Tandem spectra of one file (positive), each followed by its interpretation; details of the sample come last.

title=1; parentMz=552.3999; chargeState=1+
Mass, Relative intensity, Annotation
552.4014, 15, precursor
534.3909, 8, C28H57NO6P+ (loss of H2O)
411.3461, 5, C25H47O4+ (loss of C3H12NO3P)
369.3352, 3, 
258.1095, 2, 
184.0730, 100, C5H15NO4P+
124.9997, 1, 
104.1067, 39, C5H14NO+
Annotation: Fragments are those of a lysophosphatidylcholine. Mass fits LPC 20:0, C28H58NO7P, as [M+H]+. RT 29.5 min.

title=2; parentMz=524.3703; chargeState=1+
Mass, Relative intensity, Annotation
524.3701, 20, precursor
506.3592, 11, C26H53NO6P+ (loss of H2O)
447.2860, 1, 
341.3048, 3, 
258.1098, 2, 
184.0730, 100, C5H15NO4P+
125.0000, 1, 
104.1067, 44, C5H14NO+
Annotation: Lipid: LPC 18:0 (C26H54NO7P, [M+H]+). Branching and the place of the chain on the backbone are not determined. RT 29.0 min.

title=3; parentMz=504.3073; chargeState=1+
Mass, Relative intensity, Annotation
504.3007, 17, precursor
466.2771, 1, 
461.2632, 100, C21H43NaO7P+ (loss of C2H5N)
448.2672, 6, 
443.2527, 13, C21H41NaO6P+ (loss of C2H7NO)
341.3045, 5, C21H41O3+ (loss of C2H7NNaO4P)
238.0324, 5, 
220.0216, 2, 
195.0022, 1, C3H9NaO6P+
182.0061, 5, 
164.0082, 2, C2H8NNaO4P+
145.9976, 2, C2H6NNaO3P+
120.9658, 1, 
Annotation: [M+Na]+ of LPE 18:0, C23H48NO7P; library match, given at the level the spectrum supports. RT 24.4 min.

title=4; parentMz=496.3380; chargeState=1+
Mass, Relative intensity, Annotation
496.3403, 23, precursor
478.3288, 10, C24H49NO6P+ (loss of H2O)
419.2552, 1, 
313.2734, 3, 
258.1098, 3, 
184.0730, 100, C5H15NO4P+
124.9998, 1, 
104.1067, 39, C5H14NO+
Annotation: Lipid: LPC 16:0 (C24H50NO7P, [M+H]+). RT 22.0 min.

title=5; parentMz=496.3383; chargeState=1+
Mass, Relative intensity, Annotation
496.3395, 24, precursor
478.3293, 10, C24H49NO6P+ (loss of H2O)
419.2550, 1, 
313.2736, 4, 
258.1099, 3, 
184.0731, 100, C5H15NO4P+
124.9997, 1, 
104.1068, 41, C5H14NO+
Annotation: LPC 16:0, C24H50NO7P, [M+H]+; lysophosphatidylcholine by its class-specific fragments. The spectrum gives chain length, not branching or attachment site. RT 20.9 min.

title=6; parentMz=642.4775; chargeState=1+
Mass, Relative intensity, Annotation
371.2262, 4, 
235.1174, 9, C10H19O6+
207.1228, 6, C9H19O5+
191.0913, 30, C8H15O5+
184.0733, 7, 
177.1121, 19, C8H17O4+
175.0962, 14, C8H15O4+
163.0964, 8, C7H15O4+
147.0652, 40, C6H11O4+
133.0859, 84, C6H13O3+
131.0703, 19, C6H11O3+
121.0858, 6, C5H13O3+
103.0750, 4, 
103.0388, 100, C4H7O3+
Annotation: Likely formula C32H64O11 ([M+NH4]+, ion C32H68NO11+). Likely class: Carboxylic acids and derivatives. RT 20.9 min.
Chance of each structure for C32H64O11 [M+NH4]+: 7% CCCCCCCCCCCCCCOCCOCCOCCOCCOCCOCCOCCOCCOCC(=O)O; 5% CCCCCCCCCCOCCOCCOCCOCCOCCOCCOCCOCCOCC(=O)OC(C)(C)C; 88% other

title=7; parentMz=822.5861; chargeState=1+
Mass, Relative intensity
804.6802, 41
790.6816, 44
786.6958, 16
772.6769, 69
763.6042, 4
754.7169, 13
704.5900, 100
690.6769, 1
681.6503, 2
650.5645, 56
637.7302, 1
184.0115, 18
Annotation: Not annotated. RT 27.1 min.

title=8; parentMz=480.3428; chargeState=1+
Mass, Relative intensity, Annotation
480.3428, 100, precursor
462.3703, 1, 
339.2887, 1, 
240.0994, 8, C8H19NO5P+
239.1486, 4, 
184.0731, 40, C5H15NO4P+
181.0260, 5, C5H10O5P+
133.0859, 3, 
124.9999, 2, 
104.1068, 16, C5H14NO+
Annotation: Composition C24H51NO6P+; not identified further. Likely class: Glycerophospholipids. RT 23.3 min.

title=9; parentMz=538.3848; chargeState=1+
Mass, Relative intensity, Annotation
538.3857, 19, precursor
520.3754, 10, C27H55NO6P+ (loss of H2O)
355.3198, 3, 
283.2626, 4, C18H35O2+
258.1096, 2, 
198.0887, 2, 
184.0730, 100, C5H15NO4P+
124.9996, 1, 
104.1067, 42, C5H14NO+
Annotation: Lipid: LPC 19:0 (C27H56NO7P, [M+H]+). RT 26.5 min.

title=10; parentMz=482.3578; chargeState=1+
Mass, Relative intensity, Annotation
482.3526, 87, 
242.1039, 2, 
241.1032, 14, 
240.0997, 25, C8H19NO5P+
185.0769, 7, 
184.0733, 37, C5H15NO4P+
182.0295, 6, 
181.0262, 19, C5H10O5P+
166.0629, 2, 
124.9998, 9, C2H6O4P+
105.1101, 16, 
104.1068, 100, C5H14NO+
Annotation: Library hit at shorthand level: LPC O-16:0 | C24H52NO6P | [M+H]+. Branching and the place of the chain on the backbone are not determined. (ether lysophosphatidylcholine). RT 21.3 min.

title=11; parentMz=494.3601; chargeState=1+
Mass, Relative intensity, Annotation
494.3602, 100, precursor
240.0994, 41, C8H19NO5P+
184.0731, 65, C5H15NO4P+
181.0260, 40, C5H10O5P+
166.0626, 6, C5H13NO3P+
124.9997, 25, C2H6O4P+
104.1067, 91, C5H14NO+
Annotation: Likely formula C25H52NO6P ([M+H]+, ion C25H53NO6P+). Likely class: Glycerophospholipids. RT 23.7 min.

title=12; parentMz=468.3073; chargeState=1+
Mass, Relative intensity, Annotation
468.3007, 5, 
327.2892, 100, C20H39O3+ (loss of C2H8NO4P)
327.2176, 3, 
313.2697, 3, 
296.2950, 8, C19H38NO+ (loss of C3H9O6P)
283.2628, 5, C18H35O2+ (loss of C4H12NO5P)
241.1540, 4, 
240.1514, 5, 
239.1489, 3, 
184.0732, 5, C5H15NO4P+
177.1121, 3, 
155.0105, 4, C3H8O5P+
138.0550, 3, 
133.0858, 14, C6H13O3+
Annotation: Composition C22H47NO7P+; not identified further. Likely class: Glycerophospholipids. RT 22.0 min.

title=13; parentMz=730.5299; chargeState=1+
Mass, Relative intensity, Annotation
235.1178, 8, C10H19O6+
221.1383, 2, 
207.1224, 5, C9H19O5+
191.0913, 27, C8H15O5+
184.0731, 26, C9H12O4+•
177.1121, 21, C8H17O4+
175.0963, 9, C8H15O4+
163.0965, 6, C7H15O4+
147.0652, 38, C6H11O4+
133.0859, 92, C6H13O3+
131.0702, 15, C6H11O3+
121.0858, 4, C5H13O3+
103.0751, 5, C5H11O2+
103.0388, 100, C4H7O3+
Annotation: Likely formula C36H72O13 ([M+NH4]+, ion C36H76NO13+). Likely class: Carboxylic acids and derivatives. RT 20.5 min.
Chance of each structure for C36H72O13 [M+NH4]+: 21% CCCCCCCCCCCCCCOCCOCCOCCOCCOCCOCCOCCOCCOCCOCCOCC(=O)O; 16% CCCCCCCCCCOCCOCCOCCOCCOCCOCCOCCOCCOCCOCCOCC(=O)OC(C)(C)C; 3% CCCCCCCCCCCCCCOC(=O)COCCOCCOCCOCCOCCOCCOCCOCCOCCOCCO (in silico); 60% other

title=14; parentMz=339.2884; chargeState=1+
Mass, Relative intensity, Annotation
339.2892, 100, precursor
265.2524, 12, C18H33O+ (loss of C3H6O2)
247.2419, 7, C18H31+ (loss of C3H8O3)
163.1481, 3, C12H19+ (loss of C9H20O3)
149.1324, 6, C11H17+ (loss of C10H22O3)
139.1118, 2, C9H15O+
135.1168, 9, C10H15+
123.1167, 3, C9H15+
121.1011, 9, C9H13+
111.1167, 4, C8H15+
109.1010, 8, C8H13+
107.0853, 3, C8H11+
97.1009, 9, C7H13+
95.0852, 11, C7H11+
Annotation: Composition C21H39O3+; not identified further. RT 24.7 min.

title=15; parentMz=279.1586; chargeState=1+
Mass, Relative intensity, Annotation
211.2603, 22, 
196.8044, 19, 
154.0754, 24, 
149.0228, 100, C8H5O3+ (loss of C8H18O)
143.9904, 22, 
137.1310, 24, 
95.0852, 30, C7H11+ (loss of C9H12O4)
Annotation: Likely formula C16H22O4 ([M+H]+, ion C16H23O4+). Likely class: Benzene and substituted derivatives. RT 28.9 min.
Chance of each structure for C16H22O4 [M+H]+: 30% Dibutyl phthalate, CCCCOC(=O)c1ccccc1C(=O)OCCCC; 3% Diisobutyl phthalate, CC(C)COC(=O)c1ccccc1C(=O)OCC(C)C; 3% Octyl hydrogen phthalate, CCCCCCCCOC(=O)c1ccccc1C(=O)O; 64% other

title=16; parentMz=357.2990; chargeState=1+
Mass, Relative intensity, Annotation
357.3002, 30, precursor
339.2893, 62, C21H39O3+ (loss of H2O)
296.2945, 30, 
265.2524, 87, C18H33O+ (loss of C3H8O3)
247.2419, 100, C18H31+ (loss of C3H10O4)
163.1480, 18, C12H19+ (loss of C9H22O4)
149.1324, 34, C11H17+
135.1167, 63, C10H15+
123.1166, 15, C9H15+
121.1011, 62, C9H13+
109.1010, 29, C8H13+
107.0853, 16, C8H11+
97.1009, 21, C7H13+
95.0852, 34, C7H11+
Annotation: Likely formula C21H40O4 ([M+H]+, ion C21H41O4+). Likely class: Glycerolipids. RT 24.7 min.

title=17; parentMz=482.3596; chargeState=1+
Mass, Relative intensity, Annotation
482.3593, 59, precursor
464.3488, 1, C24H51NO5P+ (loss of H2O)
438.3500, 1, 
397.3073, 1, 
329.2462, 1, 
241.1029, 3, 
240.0994, 5, C8H19NO5P+
185.0768, 2, 
184.0732, 27, C5H15NO4P+
181.0262, 4, C5H10O5P+
133.0860, 1, 
124.9998, 5, C2H6O4P+
105.1099, 3, 
104.1068, 100, C5H14NO+
Annotation: LPC O-16:0, C24H52NO6P, [M+H]+ (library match). The spectrum does not separate it from PC O-16:0. Class: ether lysophosphatidylcholine. RT 22.5 min.

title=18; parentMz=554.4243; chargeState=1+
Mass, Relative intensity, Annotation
283.1747, 3, 
235.1175, 3, 
207.1225, 2, 
191.0912, 16, C8H15O5+
184.0732, 1, 
177.1120, 5, C8H17O4+
175.0962, 6, C8H15O4+
163.0961, 4, C7H15O4+
147.0651, 27, C6H11O4+
133.0858, 30, C6H13O3+
131.0701, 10, C6H11O3+
121.0858, 4, 
103.0751, 4, C5H11O2+
103.0387, 100, C4H7O3+
Annotation: Likely formula C28H56O9 ([M+NH4]+, ion C28H60NO9+). RT 21.6 min.

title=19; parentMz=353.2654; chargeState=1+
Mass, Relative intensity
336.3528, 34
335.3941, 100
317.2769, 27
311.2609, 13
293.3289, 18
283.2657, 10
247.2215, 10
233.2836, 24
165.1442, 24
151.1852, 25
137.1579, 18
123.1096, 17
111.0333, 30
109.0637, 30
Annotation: No confident match or formula. RT 24.5 min.

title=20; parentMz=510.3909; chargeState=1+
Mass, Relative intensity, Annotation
510.3899, 45, precursor
449.2411, 2, 
241.1033, 2, 
240.0995, 3, C8H19NO5P+
185.0771, 1, 
184.0731, 30, C5H15NO4P+
181.0259, 3, C5H10O5P+
124.9997, 6, C2H6O4P+
105.1100, 3, 
104.1067, 100, C5H14NO+
Annotation: Lipid LPC O-18:0 (C26H56NO6P, [M+H]+), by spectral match. Compound class: ether lysophosphatidylcholine. RT 27.6 min.

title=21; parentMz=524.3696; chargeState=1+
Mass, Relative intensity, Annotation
524.3681, 12, precursor
506.3597, 8, C26H53NO6P+ (loss of H2O)
341.3034, 3, 
258.1093, 2, 
184.0729, 100, C5H15NO4P+
124.9997, 1, 
104.1067, 40, C5H14NO+
Annotation: Fragments are those of a lysophosphatidylcholine. Mass fits LPC 18:0, C26H54NO7P, as [M+H]+. The spectrum gives chain length, not branching or attachment site. RT 30.3 min.

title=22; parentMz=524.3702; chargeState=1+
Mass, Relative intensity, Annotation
524.3704, 25, precursor
506.3596, 12, C26H53NO6P+ (loss of H2O)
447.2864, 1, 
341.3046, 4, 
258.1099, 3, 
184.0730, 100, C5H15NO4P+
124.9997, 1, 
104.1067, 41, C5H14NO+
Annotation: Lipid: LPC 18:0 (C26H54NO7P, [M+H]+). RT 25.9 min.

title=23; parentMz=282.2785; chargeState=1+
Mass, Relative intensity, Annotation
282.2789, 100, precursor
265.2529, 1, C18H33O+ (loss of NH3)
264.2685, 20, C18H34N+ (loss of H2O)
252.2684, 21, C17H34N+ (loss of CH2O)
135.1168, 2, C10H15+ (loss of C8H21NO)
123.1166, 1, 
121.1011, 3, C9H13+ (loss of C9H23NO)
111.1166, 1, 
109.1010, 2, C8H13+ (loss of C10H23NO)
107.0853, 2, C8H11+ (loss of C10H25NO)
97.1008, 2, C7H13+ (loss of C11H23NO)
96.0805, 1, 
95.0853, 4, C7H11+ (loss of C11H25NO)
93.0696, 2, C7H9+ (loss of C11H27NO)
Annotation: SPB 18:1;O2, C18H37NO2, [M+H-H2O]+ (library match). RT 20.1 min.

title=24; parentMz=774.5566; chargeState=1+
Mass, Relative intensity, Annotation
235.1174, 7, C10H19O6+
207.1226, 4, C9H19O5+
191.0912, 25, C8H15O5+
184.0730, 23, C9H12O4+•
177.1120, 24, C8H17O4+
175.0963, 10, C8H15O4+
163.0965, 6, C7H15O4+
147.0651, 39, C6H11O4+
133.0858, 96, C6H13O3+
131.0701, 15, C6H11O3+
121.0857, 4, C5H13O3+
104.1067, 5, 
103.0750, 4, C5H11O2+
103.0387, 100, C4H7O3+
Annotation: Likely formula C38H76O14 ([M+NH4]+, ion C38H80NO14+). Likely class: Carboxylic acids and derivatives. RT 20.3 min.
Chance of each structure for C38H76O14 [M+NH4]+: 23% CCCCCCCCCCCCCCOCCOCCOCCOCCOCCOCCOCCOCCOCCOCCOCCOCC(=O)O; 14% CCCCCCCCCCOCCOCCOCCOCCOCCOCCOCCOCCOCCOCCOCCOCC(=O)OC(C)(C)C; 5% CCCCCCCCCCCCCCOC(=O)COCCOCCOCCOCCOCCOCCOCCOCCOCCOCCOCCO (in silico); 58% other

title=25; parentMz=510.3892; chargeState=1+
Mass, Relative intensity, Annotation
510.3827, 100, 
449.2398, 14, 
241.1028, 6, 
240.0994, 13, C8H19NO5P+
185.0771, 2, 
184.0731, 15, C5H15NO4P+
182.0295, 2, 
181.0259, 7, C5H10O5P+
167.9797, 6, 
124.9997, 2, C2H6O4P+
105.1100, 7, 
104.1068, 53, C5H14NO+
Annotation: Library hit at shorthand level: LPC O-18:0 | C26H56NO6P | [M+H]+. The spectrum gives chain length, not branching or attachment site. RT 26.5 min.

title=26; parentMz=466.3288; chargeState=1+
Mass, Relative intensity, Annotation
466.3282, 68, precursor
448.3179, 43, C23H47NO5P+ (loss of H2O)
392.2919, 15, C20H43NO4P+ (loss of C3H6O2)
312.3257, 56, C20H42NO+ (loss of C3H7O5P)
294.3152, 100, C20H40N+ (loss of C3H9O6P)
239.1494, 1, 
198.0519, 1, 
155.0103, 5, C3H8O5P+
142.0265, 1, 
133.0860, 2, 
Annotation: Likely formula C23H48NO6P ([M+H]+, ion C23H49NO6P+). Likely class: Glycerophospholipids. RT 26.1 min.

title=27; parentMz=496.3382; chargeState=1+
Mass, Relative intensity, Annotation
496.3360, 18, precursor
478.3290, 10, C24H49NO6P+ (loss of H2O)
313.2735, 3, 
283.1744, 4, 
258.1097, 2, 
184.0731, 100, C5H15NO4P+
177.1119, 4, 
133.0858, 15, 
124.9997, 1, 
104.1068, 44, C5H14NO+
Annotation: LPC 16:0, C24H50NO7P, [M+H]+; lysophosphatidylcholine by its class-specific fragments. The spectrum gives chain length, not branching or attachment site. RT 23.3 min.

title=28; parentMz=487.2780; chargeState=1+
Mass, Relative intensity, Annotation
487.2788, 100, precursor
443.2524, 4, C21H41NaO6P+ (loss of C2H4O)
363.2869, 1, 
341.3042, 22, C21H41O3+ (loss of C2H4NaO4P)
285.2784, 1, 
176.9925, 1, 
146.9816, 27, C2H5NaO4P+
Annotation: Likely formula C23H45O7P ([M+Na]+, ion C23H45NaO7P+). Likely class: Glycerophospholipids. RT 24.1 min.
Chance of each structure for C23H45O7P [M+Na]+: 19% CCCCCCCCCCCCCCCCCC(=O)OCC(O)COP1(=O)OCCO1 (in silico); 81% other

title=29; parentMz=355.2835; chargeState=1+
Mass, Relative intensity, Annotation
355.2815, 100, precursor
337.2734, 15, C21H37O3+ (loss of H2O)
285.0090, 6, 
263.2365, 25, C18H31O+ (loss of C3H8O3)
245.2259, 20, C18H29+ (loss of C3H10O4)
163.1480, 6, C12H19+ (loss of C9H20O4)
161.1322, 5, C12H17+ (loss of C9H22O4)
149.1325, 7, C11H17+
135.1166, 6, C10H15+
123.1166, 7, C9H15+
121.1010, 6, C9H13+
109.1008, 8, C8H13+
97.1008, 4, C7H13+
95.0852, 9, C7H11+
Annotation: MG 18:2, C21H38O4, [M+H]+ (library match). RT 21.5 min.

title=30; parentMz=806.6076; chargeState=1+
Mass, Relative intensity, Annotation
774.1073, 3, 
640.6771, 3, 
556.6005, 2, 
508.2928, 3, 
371.1349, 3, 
288.0398, 2, 
184.0731, 100, C5H15NO4P+
178.1156, 6, 
177.1120, 20, 
134.0892, 29, 
133.0858, 100, 
131.0703, 5, C6H11O3+
117.0904, 3, 
90.0626, 10, 
Annotation: The ion is best explained as C47H85NO7P+. RT 20.5 min.

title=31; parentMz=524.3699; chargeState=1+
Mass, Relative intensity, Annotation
524.3704, 22, precursor
506.3594, 11, C26H53NO6P+ (loss of H2O)
341.3045, 3, 
258.1096, 2, 
184.0729, 100, C5H15NO4P+
124.9996, 1, 
104.1067, 42, C5H14NO+
Annotation: Level 3: LPC 18:0 | C26H54NO7P | [M+H]+. RT 27.0 min.

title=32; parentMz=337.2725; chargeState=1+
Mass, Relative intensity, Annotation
337.2735, 100, precursor
263.2368, 17, C18H31O+ (loss of C3H6O2)
245.2261, 6, C18H29+ (loss of C3H8O3)
163.1481, 3, C12H19+ (loss of C9H18O3)
149.1324, 4, C11H17+ (loss of C10H20O3)
147.1167, 3, C11H15+ (loss of C10H22O3)
137.1324, 3, C10H17+
135.1168, 3, C10H15+
133.1012, 3, C10H13+
123.1167, 7, C9H15+
121.1011, 4, C9H13+
109.1010, 10, C8H13+
97.1009, 4, C7H13+
95.0852, 12, C7H11+
Annotation: Composition C21H37O3+; not identified further. RT 21.5 min.

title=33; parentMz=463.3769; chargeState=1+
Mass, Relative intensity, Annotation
463.3765, 15, precursor
445.3671, 100, C29H49O3+ (loss of H2O)
427.3564, 16, C29H47O2+ (loss of 2 H2O)
417.3740, 7, C28H49O2+ (loss of CH2O2)
403.3569, 22, C27H47O2+ (loss of C2H4O2)
385.3361, 4, 
184.0735, 7, 
179.0701, 22, C10H11O3+
177.0907, 27, C11H13O2+
167.0698, 12, C9H11O3+
151.0754, 3, 
139.0751, 6, C8H11O2+
137.0598, 11, C8H9O2+
124.9986, 4, 
Annotation: Likely formula C29H50O4 ([M+H]+, ion C29H51O4+). RT 28.5 min.
Chance of each structure for C29H50O4 [M+H]+: 12% CC1=C(C)C(=O)C2(CCC(C)(O)CCCC(C)CCCC(C)CCCC(C)C)OC2(C)C1=O; 11% Alpha-Tocospiro A, CC(=O)C1(O)C(C)=C(C)C(=O)C12CCC(C)(CCCC(C)CCCC(C)CCCC(C)C)O2; 11% CC1=C(CCC(C)(O)CCCC(C)CCCC(C)CCCC(C)C)C(=O)C2(C)OC2(C)C1=O; 5% CC(=O)C12OC(C)(CCCC(C)CCCC(C)CCCC(C)C)CCC1(O)C(=O)C(C)=C2C; 3% CC1=C2CCC(C)(CCCC(C)CCCC(C)CCCC(C)C)OC23OC3(C)C(C)(O)C1=O; 58% other

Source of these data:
Organism: Papio anubis
MS platform: LTQ Orbitrap Velos (Thermo Scientific)
Sample: material: fetal cardiac tissue
Data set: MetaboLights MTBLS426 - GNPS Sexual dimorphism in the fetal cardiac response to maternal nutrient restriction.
Keywords: Papio anubis
